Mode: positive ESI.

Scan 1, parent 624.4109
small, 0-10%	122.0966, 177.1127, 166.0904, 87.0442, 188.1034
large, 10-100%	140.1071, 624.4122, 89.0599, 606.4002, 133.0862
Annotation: Ion C34H58NO9+; neutral C34H57NO9, RDBE 7; structure open. RT 5.9 min.
Annotated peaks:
- 624.4122: C34H58NO9+ precursor
- 606.4002: C34H56NO8+ (H2O lost)
- 140.1071: C8H14NO+
- 122.0966: C8H12N+
- 87.0442: C4H7O2+

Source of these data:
Source: Pseudo-nitzschia hasleana
Instrument: Q-Exactive
Material: culture dissolved organic matter
Extract: unfiltered
Project: Pseudonitzschia Metabolomes
